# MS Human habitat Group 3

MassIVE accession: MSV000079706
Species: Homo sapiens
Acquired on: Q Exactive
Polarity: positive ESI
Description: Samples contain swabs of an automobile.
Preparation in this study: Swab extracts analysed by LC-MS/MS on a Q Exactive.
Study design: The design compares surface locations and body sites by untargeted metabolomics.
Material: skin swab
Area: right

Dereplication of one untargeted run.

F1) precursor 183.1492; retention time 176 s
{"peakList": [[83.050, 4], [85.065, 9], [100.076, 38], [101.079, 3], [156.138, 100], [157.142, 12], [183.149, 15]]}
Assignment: Ion formula C10H19N2O+; adduct and structure open.
Peak formulas, by exact mass: m/z 85.065 C5H9O+ | m/z 100.076 C5H10NO+ | m/z 156.138 C9H18NO+ | m/z 183.149 C10H19N2O+ precursor

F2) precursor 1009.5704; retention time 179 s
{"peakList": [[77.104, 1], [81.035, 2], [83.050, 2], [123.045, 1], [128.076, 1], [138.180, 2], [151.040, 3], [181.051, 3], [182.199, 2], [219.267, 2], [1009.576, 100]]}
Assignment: Unknown.

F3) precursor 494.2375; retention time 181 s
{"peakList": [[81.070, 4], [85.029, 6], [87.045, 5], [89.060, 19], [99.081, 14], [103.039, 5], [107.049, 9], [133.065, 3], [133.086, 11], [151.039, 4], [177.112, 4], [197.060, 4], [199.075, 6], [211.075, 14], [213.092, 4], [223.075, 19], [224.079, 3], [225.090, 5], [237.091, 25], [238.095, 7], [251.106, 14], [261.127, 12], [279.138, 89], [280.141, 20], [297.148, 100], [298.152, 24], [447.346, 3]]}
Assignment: Ion C25H36NO9+, likely [M+NH4]+ of C25H32O9; structure open.
Peak formulas, by exact mass: m/z 85.029 C4H5O2+ | m/z 87.045 C4H7O2+ | m/z 89.060 C4H9O2+ | m/z 99.081 C6H11O+ | m/z 103.039 C4H7O3+ | m/z 107.049 C7H7O+ | m/z 151.039 C8H7O3+ | m/z 197.060 C13H9O2+ | m/z 199.075 C13H11O2+ | m/z 211.075 C14H11O2+ | m/z 213.092 C14H13O2+ | m/z 223.075 C15H11O2+ | m/z 237.091 C16H13O2+ | m/z 261.127 C19H17O+ | m/z 297.148 C19H21O3+

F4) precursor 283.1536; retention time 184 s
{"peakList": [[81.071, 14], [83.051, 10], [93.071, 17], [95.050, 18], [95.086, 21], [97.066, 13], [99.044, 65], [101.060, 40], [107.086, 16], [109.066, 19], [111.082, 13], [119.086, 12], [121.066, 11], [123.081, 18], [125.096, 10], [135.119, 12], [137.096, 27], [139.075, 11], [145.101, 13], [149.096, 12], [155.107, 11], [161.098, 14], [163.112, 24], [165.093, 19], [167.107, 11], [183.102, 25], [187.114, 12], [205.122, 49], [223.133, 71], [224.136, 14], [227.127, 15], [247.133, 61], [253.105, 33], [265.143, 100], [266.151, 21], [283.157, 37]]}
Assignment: Ion C15H23O5+, likely [M+H]+ of C15H22O5; structure open.
Chance of each structure for C15H22O5 [M+H]+: artemisinin, CC1CCC2C(C)C(=O)OC3OC4(C)CCC1C32OO4: 11% | CC(C=CC1(O)C2(C)COC1(C)CC(O)C2)=CC(=O)O: 8% | CC1CCC2C3(COC4OC5(C)CCC1C42OO5)CO3: 4% | Merulin C, (rel)-, CC1(C)C=CC(=O)C2(C)OOC3CC12CCC3(O)CO: 4% | none of these: 73%
Peak formulas, by exact mass: m/z 95.050 C6H7O+ | m/z 95.086 C7H11+ | m/z 99.044 C5H7O2+ | m/z 101.060 C5H9O2+ | m/z 107.086 C8H11+ | m/z 119.086 C9H11+ | m/z 137.096 C9H13O+ | m/z 139.075 C8H11O2+ | m/z 145.101 C11H13+ | m/z 149.096 C10H13O+ | m/z 155.107 C9H15O2+ | m/z 163.112 C11H15O+ | m/z 167.107 C10H15O2+ | m/z 183.102 C10H15O3+ | m/z 205.122 C13H17O2+ | m/z 223.133 C13H19O3+ | m/z 227.127 C12H19O4+ | m/z 247.133 C15H19O3+ | m/z 265.143 C15H21O4+ | m/z 266.151 C15H22O4+• | m/z 283.157 C15H23O5+ precursor

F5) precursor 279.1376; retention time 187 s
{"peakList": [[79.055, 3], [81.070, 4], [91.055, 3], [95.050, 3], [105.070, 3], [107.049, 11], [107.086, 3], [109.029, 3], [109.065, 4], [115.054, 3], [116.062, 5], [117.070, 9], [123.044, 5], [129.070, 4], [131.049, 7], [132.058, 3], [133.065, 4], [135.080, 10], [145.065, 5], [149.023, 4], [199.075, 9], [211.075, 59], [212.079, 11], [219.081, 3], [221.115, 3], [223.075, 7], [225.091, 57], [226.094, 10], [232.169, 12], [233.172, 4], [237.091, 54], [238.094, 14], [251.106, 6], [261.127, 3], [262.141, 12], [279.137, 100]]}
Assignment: Ion formula C19H19O2+; adduct and structure open.
Peak formulas, by exact mass: m/z 79.055 C6H7+ | m/z 81.070 C6H9+ | m/z 91.055 C7H7+ | m/z 95.050 C6H7O+ | m/z 105.070 C8H9+ | m/z 107.049 C7H7O+ | m/z 107.086 C8H11+ | m/z 109.029 C6H5O2+ | m/z 109.065 C7H9O+ | m/z 115.054 C9H7+ | m/z 117.070 C9H9+ | m/z 123.044 C7H7O2+ | m/z 129.070 C10H9+ | m/z 131.049 C9H7O+ | m/z 133.065 C9H9O+ | m/z 145.065 C10H9O+ | m/z 199.075 C13H11O2+ | m/z 211.075 C14H11O2+ | m/z 219.081 C16H11O+ | m/z 223.075 C15H11O2+ | m/z 225.091 C15H13O2+ | m/z 237.091 C16H13O2+ | m/z 251.106 C17H15O2+ | m/z 261.127 C19H17O+ | m/z 279.137 C19H19O2+ precursor

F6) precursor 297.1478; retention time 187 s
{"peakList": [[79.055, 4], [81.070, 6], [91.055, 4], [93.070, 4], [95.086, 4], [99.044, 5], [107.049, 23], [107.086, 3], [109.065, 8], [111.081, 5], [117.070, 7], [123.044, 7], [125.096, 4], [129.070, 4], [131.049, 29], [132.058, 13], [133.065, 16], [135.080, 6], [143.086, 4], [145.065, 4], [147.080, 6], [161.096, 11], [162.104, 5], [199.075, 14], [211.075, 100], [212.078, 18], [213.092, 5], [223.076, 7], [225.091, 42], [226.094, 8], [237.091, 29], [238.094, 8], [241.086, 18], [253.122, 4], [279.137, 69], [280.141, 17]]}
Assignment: Ion formula C19H21O3+; adduct and structure open.
Peak formulas, by exact mass: m/z 79.055 C6H7+ | m/z 81.070 C6H9+ | m/z 99.044 C5H7O2+ | m/z 107.049 C7H7O+ | m/z 109.065 C7H9O+ | m/z 111.081 C7H11O+ | m/z 117.070 C9H9+ | m/z 123.044 C7H7O2+ | m/z 131.049 C9H7O+ | m/z 132.058 C9H8O+• | m/z 133.065 C9H9O+ | m/z 145.065 C10H9O+ | m/z 147.080 C10H11O+ | m/z 161.096 C11H13O+ | m/z 199.075 C13H11O2+ | m/z 211.075 C14H11O2+ | m/z 223.076 C15H11O2+ | m/z 225.091 C15H13O2+ | m/z 237.091 C16H13O2+ | m/z 241.086 C15H13O3+ | m/z 279.137 C19H19O2+

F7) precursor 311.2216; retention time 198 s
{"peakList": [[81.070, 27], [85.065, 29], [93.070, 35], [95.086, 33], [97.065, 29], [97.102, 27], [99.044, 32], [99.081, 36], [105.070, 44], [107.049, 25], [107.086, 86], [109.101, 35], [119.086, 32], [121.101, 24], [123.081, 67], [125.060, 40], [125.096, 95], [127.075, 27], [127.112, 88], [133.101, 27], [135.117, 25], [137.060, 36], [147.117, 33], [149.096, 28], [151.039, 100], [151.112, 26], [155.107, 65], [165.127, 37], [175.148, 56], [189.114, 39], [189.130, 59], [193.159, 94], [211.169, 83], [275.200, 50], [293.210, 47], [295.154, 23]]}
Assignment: Ion formula C18H31O4+; adduct and structure open.
Peak formulas, by exact mass: m/z 81.070 C6H9+ | m/z 85.065 C5H9O+ | m/z 93.070 C7H9+ | m/z 95.086 C7H11+ | m/z 97.065 C6H9O+ | m/z 97.102 C7H13+ | m/z 99.044 C5H7O2+ | m/z 99.081 C6H11O+ | m/z 105.070 C8H9+ | m/z 107.049 C7H7O+ | m/z 107.086 C8H11+ | m/z 109.101 C8H13+ | m/z 119.086 C9H11+ | m/z 125.060 C7H9O2+ | m/z 127.075 C7H11O2+ | m/z 127.112 C8H15O+ | m/z 135.117 C10H15+ | m/z 137.060 C8H9O2+ | m/z 147.117 C11H15+ | m/z 149.096 C10H13O+ | m/z 151.039 C8H7O3+ | m/z 151.112 C10H15O+ | m/z 155.107 C9H15O2+ | m/z 165.127 C11H17O+ | m/z 175.148 C13H19+ | m/z 193.159 C13H21O+ | m/z 211.169 C13H23O2+ | m/z 275.200 C18H27O2+

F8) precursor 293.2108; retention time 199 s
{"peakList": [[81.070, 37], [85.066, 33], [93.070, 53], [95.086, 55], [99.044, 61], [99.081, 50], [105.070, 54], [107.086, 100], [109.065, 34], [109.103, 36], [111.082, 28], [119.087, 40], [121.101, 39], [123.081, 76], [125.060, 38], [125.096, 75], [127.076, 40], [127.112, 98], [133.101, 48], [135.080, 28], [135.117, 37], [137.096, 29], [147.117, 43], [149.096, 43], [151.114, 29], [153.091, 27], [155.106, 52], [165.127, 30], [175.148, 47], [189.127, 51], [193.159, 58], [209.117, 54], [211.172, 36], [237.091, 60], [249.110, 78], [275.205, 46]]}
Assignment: Ion formula C18H29O3+; adduct and structure open.
Peak formulas, by exact mass: m/z 81.070 C6H9+ | m/z 93.070 C7H9+ | m/z 95.086 C7H11+ | m/z 99.044 C5H7O2+ | m/z 99.081 C6H11O+ | m/z 105.070 C8H9+ | m/z 107.086 C8H11+ | m/z 109.065 C7H9O+ | m/z 125.060 C7H9O2+ | m/z 127.076 C7H11O2+ | m/z 127.112 C8H15O+ | m/z 135.117 C10H15+ | m/z 137.096 C9H13O+ | m/z 147.117 C11H15+ | m/z 149.096 C10H13O+ | m/z 153.091 C9H13O2+ | m/z 155.106 C9H15O2+ | m/z 165.127 C11H17O+ | m/z 175.148 C13H19+ | m/z 189.127 C13H17O+ | m/z 193.159 C13H21O+ | m/z 209.117 C12H17O3+

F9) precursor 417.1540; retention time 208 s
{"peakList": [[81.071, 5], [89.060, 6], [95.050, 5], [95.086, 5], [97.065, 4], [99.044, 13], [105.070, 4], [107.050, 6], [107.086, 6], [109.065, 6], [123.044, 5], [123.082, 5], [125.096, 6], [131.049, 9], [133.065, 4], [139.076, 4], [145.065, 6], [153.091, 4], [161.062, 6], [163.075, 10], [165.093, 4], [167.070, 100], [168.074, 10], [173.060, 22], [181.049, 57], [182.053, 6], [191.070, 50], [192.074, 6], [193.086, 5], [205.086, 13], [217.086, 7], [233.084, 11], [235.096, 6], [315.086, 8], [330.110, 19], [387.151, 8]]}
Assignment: Ion formula C22H25O8+; adduct and structure open.
Peak formulas, by exact mass: m/z 81.071 C6H9+ | m/z 89.060 C4H9O2+ | m/z 95.050 C6H7O+ | m/z 95.086 C7H11+ | m/z 97.065 C6H9O+ | m/z 99.044 C5H7O2+ | m/z 107.050 C7H7O+ | m/z 107.086 C8H11+ | m/z 109.065 C7H9O+ | m/z 123.044 C7H7O2+ | m/z 131.049 C9H7O+ | m/z 133.065 C9H9O+ | m/z 139.076 C8H11O2+ | m/z 145.065 C10H9O+ | m/z 153.091 C9H13O2+ | m/z 163.075 C10H11O2+ | m/z 167.070 C9H11O3+ | m/z 173.060 C11H9O2+ | m/z 181.049 C9H9O4+ | m/z 191.070 C11H11O3+ | m/z 193.086 C11H13O3+ | m/z 205.086 C12H13O3+ | m/z 217.086 C13H13O3+ | m/z 235.096 C13H15O4+ | m/z 315.086 C17H15O6+ | m/z 330.110 C18H18O6+•

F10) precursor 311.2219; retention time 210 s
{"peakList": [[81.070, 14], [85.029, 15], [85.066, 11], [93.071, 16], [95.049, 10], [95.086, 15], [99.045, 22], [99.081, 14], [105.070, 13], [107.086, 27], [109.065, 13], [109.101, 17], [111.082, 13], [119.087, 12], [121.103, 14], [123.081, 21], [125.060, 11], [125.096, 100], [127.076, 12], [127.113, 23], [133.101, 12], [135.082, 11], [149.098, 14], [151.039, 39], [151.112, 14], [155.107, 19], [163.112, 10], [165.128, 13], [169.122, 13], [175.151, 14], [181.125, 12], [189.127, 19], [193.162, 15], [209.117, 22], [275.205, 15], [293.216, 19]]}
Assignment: Ion formula C18H31O4+; adduct and structure open.
Peak formulas, by exact mass: m/z 81.070 C6H9+ | m/z 85.029 C4H5O2+ | m/z 95.049 C6H7O+ | m/z 95.086 C7H11+ | m/z 99.045 C5H7O2+ | m/z 99.081 C6H11O+ | m/z 105.070 C8H9+ | m/z 107.086 C8H11+ | m/z 109.065 C7H9O+ | m/z 109.101 C8H13+ | m/z 125.060 C7H9O2+ | m/z 127.076 C7H11O2+ | m/z 151.039 C8H7O3+ | m/z 151.112 C10H15O+ | m/z 155.107 C9H15O2+ | m/z 163.112 C11H15O+ | m/z 165.128 C11H17O+ | m/z 169.122 C10H17O2+ | m/z 209.117 C12H17O3+

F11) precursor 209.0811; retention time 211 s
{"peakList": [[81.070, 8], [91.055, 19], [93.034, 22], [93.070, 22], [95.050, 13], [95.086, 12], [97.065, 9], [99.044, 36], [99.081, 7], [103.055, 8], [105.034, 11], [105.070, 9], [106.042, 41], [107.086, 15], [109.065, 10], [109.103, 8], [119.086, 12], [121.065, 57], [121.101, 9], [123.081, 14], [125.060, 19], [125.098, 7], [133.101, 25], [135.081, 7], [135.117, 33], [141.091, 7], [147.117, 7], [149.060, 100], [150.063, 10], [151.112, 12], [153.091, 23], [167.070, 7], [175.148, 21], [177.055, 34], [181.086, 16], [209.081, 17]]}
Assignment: Ion formula C11H13O4+; adduct and structure open.
Peak formulas, by exact mass: m/z 81.070 C6H9+ | m/z 91.055 C7H7+ | m/z 93.034 C6H5O+ | m/z 93.070 C7H9+ | m/z 95.050 C6H7O+ | m/z 95.086 C7H11+ | m/z 97.065 C6H9O+ | m/z 99.044 C5H7O2+ | m/z 103.055 C8H7+ | m/z 105.034 C7H5O+ | m/z 105.070 C8H9+ | m/z 106.042 C7H6O+• | m/z 107.086 C8H11+ | m/z 109.065 C7H9O+ | m/z 119.086 C9H11+ | m/z 121.065 C8H9O+ | m/z 125.060 C7H9O2+ | m/z 149.060 C9H9O2+ | m/z 153.091 C9H13O2+ | m/z 167.070 C9H11O3+ | m/z 177.055 C10H9O3+ | m/z 181.086 C10H13O3+ | m/z 209.081 C11H13O4+ precursor

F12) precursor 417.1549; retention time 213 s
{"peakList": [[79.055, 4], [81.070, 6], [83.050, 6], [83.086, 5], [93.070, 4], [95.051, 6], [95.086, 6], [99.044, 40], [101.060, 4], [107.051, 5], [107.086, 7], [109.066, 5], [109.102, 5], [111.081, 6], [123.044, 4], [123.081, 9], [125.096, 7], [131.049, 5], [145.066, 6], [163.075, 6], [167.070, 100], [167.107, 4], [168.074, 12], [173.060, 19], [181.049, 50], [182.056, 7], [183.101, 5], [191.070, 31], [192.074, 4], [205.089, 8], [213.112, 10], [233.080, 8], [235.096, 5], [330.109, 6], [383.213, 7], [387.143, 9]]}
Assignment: Ion formula C22H25O8+; adduct and structure open.
Peak formulas, by exact mass: m/z 79.055 C6H7+ | m/z 81.070 C6H9+ | m/z 83.050 C5H7O+ | m/z 83.086 C6H11+ | m/z 93.070 C7H9+ | m/z 95.086 C7H11+ | m/z 99.044 C5H7O2+ | m/z 101.060 C5H9O2+ | m/z 107.086 C8H11+ | m/z 109.102 C8H13+ | m/z 111.081 C7H11O+ | m/z 123.044 C7H7O2+ | m/z 131.049 C9H7O+ | m/z 163.075 C10H11O2+ | m/z 167.070 C9H11O3+ | m/z 167.107 C10H15O2+ | m/z 173.060 C11H9O2+ | m/z 181.049 C9H9O4+ | m/z 183.101 C10H15O3+ | m/z 191.070 C11H11O3+ | m/z 213.112 C11H17O4+ | m/z 233.080 C13H13O4+ | m/z 235.096 C13H15O4+ | m/z 387.143 C21H23O7+

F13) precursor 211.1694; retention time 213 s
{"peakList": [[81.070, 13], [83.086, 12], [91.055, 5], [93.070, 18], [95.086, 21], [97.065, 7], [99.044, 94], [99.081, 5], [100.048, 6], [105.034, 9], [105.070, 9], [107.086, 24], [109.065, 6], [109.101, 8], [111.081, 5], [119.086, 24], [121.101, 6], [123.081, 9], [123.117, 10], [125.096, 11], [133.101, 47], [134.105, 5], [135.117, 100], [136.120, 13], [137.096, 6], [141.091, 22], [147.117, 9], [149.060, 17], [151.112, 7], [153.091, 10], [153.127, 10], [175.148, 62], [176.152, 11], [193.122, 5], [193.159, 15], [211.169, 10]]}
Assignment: Ion C13H23O2+, likely [M+H]+ of C13H22O2; structure open.
Peak formulas, by exact mass: m/z 81.070 C6H9+ | m/z 83.086 C6H11+ | m/z 91.055 C7H7+ | m/z 93.070 C7H9+ | m/z 95.086 C7H11+ | m/z 97.065 C6H9O+ | m/z 99.044 C5H7O2+ | m/z 99.081 C6H11O+ | m/z 105.070 C8H9+ | m/z 107.086 C8H11+ | m/z 109.065 C7H9O+ | m/z 109.101 C8H13+ | m/z 111.081 C7H11O+ | m/z 123.117 C9H15+ | m/z 135.117 C10H15+ | m/z 137.096 C9H13O+ | m/z 141.091 C8H13O2+ | m/z 147.117 C11H15+ | m/z 151.112 C10H15O+ | m/z 153.091 C9H13O2+ | m/z 153.127 C10H17O+ | m/z 175.148 C13H19+ | m/z 193.159 C13H21O+ | m/z 211.169 C13H23O2+ precursor

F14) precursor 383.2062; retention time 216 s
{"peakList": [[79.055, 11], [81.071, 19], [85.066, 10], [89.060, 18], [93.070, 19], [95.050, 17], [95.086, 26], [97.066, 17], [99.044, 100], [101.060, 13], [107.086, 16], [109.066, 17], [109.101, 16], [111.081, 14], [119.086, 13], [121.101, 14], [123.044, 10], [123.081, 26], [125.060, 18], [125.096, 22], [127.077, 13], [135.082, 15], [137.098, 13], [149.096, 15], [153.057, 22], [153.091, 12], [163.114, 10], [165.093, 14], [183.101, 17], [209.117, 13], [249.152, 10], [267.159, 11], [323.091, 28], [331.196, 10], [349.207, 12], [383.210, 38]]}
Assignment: Ion formula C20H31O7+; adduct and structure open. Another ion of the same compound would help confirm this.
Peak formulas, by exact mass: m/z 89.060 C4H9O2+ | m/z 93.070 C7H9+ | m/z 95.050 C6H7O+ | m/z 95.086 C7H11+ | m/z 99.044 C5H7O2+ | m/z 101.060 C5H9O2+ | m/z 107.086 C8H11+ | m/z 109.101 C8H13+ | m/z 111.081 C7H11O+ | m/z 119.086 C9H11+ | m/z 123.044 C7H7O2+ | m/z 125.060 C7H9O2+ | m/z 149.096 C10H13O+ | m/z 153.091 C9H13O2+ | m/z 183.101 C10H15O3+ | m/z 209.117 C12H17O3+ | m/z 267.159 C15H23O4+ | m/z 383.210 C20H31O7+ precursor

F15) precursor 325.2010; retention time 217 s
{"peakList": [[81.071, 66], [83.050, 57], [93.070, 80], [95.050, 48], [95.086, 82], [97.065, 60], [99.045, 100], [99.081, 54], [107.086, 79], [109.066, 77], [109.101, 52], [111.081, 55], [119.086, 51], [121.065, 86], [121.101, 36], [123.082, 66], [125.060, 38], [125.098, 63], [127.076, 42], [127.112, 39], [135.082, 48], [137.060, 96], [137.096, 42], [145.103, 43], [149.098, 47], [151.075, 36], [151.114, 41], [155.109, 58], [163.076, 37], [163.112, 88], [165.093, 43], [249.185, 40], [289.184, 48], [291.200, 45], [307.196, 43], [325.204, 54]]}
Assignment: No annotation.

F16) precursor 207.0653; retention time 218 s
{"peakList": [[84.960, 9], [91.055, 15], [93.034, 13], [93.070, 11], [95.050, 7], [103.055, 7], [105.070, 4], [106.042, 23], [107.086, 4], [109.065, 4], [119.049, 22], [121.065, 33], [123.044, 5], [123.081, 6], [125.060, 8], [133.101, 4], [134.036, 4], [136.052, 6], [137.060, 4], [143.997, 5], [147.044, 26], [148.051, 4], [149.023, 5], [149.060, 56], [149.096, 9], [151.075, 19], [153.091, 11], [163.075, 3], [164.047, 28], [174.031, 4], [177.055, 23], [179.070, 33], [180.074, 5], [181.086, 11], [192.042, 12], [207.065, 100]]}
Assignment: Ion formula C11H11O4+; adduct and structure open.
Peak formulas, by exact mass: m/z 91.055 C7H7+ | m/z 93.034 C6H5O+ | m/z 93.070 C7H9+ | m/z 95.050 C6H7O+ | m/z 103.055 C8H7+ | m/z 105.070 C8H9+ | m/z 106.042 C7H6O+• | m/z 107.086 C8H11+ | m/z 109.065 C7H9O+ | m/z 119.049 C8H7O+ | m/z 121.065 C8H9O+ | m/z 123.044 C7H7O2+ | m/z 125.060 C7H9O2+ | m/z 136.052 C8H8O2+• | m/z 137.060 C8H9O2+ | m/z 147.044 C9H7O2+ | m/z 149.023 C8H5O3+ | m/z 149.060 C9H9O2+ | m/z 151.075 C9H11O2+ | m/z 163.075 C10H11O2+ | m/z 164.047 C9H8O3+• | m/z 177.055 C10H9O3+ | m/z 179.070 C10H11O3+ | m/z 192.042 C10H8O4+• | m/z 207.065 C11H11O4+ precursor

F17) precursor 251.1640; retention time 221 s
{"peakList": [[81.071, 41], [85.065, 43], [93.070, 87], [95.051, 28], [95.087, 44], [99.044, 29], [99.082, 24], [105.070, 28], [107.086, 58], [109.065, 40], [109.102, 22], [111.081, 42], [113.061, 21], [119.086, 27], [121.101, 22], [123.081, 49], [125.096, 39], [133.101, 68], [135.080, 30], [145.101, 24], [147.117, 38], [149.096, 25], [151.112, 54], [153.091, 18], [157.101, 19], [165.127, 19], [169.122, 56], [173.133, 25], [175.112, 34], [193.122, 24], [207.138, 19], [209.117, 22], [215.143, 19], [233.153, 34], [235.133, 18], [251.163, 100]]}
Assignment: Unassigned.

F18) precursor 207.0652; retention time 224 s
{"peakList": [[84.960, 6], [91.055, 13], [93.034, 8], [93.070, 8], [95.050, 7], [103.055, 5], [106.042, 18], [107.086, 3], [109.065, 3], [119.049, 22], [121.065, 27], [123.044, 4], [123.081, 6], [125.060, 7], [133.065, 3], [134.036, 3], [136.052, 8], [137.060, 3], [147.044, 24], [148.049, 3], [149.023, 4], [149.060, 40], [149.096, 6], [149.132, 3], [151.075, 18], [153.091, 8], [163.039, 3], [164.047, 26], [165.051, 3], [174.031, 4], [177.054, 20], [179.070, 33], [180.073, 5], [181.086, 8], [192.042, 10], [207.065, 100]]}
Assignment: Ion formula C11H11O4+; adduct and structure open.
Peak formulas, by exact mass: m/z 91.055 C7H7+ | m/z 93.034 C6H5O+ | m/z 93.070 C7H9+ | m/z 95.050 C6H7O+ | m/z 103.055 C8H7+ | m/z 106.042 C7H6O+• | m/z 107.086 C8H11+ | m/z 109.065 C7H9O+ | m/z 119.049 C8H7O+ | m/z 121.065 C8H9O+ | m/z 123.044 C7H7O2+ | m/z 125.060 C7H9O2+ | m/z 133.065 C9H9O+ | m/z 136.052 C8H8O2+• | m/z 137.060 C8H9O2+ | m/z 147.044 C9H7O2+ | m/z 149.023 C8H5O3+ | m/z 149.060 C9H9O2+ | m/z 151.075 C9H11O2+ | m/z 163.039 C9H7O3+ | m/z 164.047 C9H8O3+• | m/z 177.054 C10H9O3+ | m/z 179.070 C10H11O3+ | m/z 192.042 C10H8O4+• | m/z 207.065 C11H11O4+ precursor
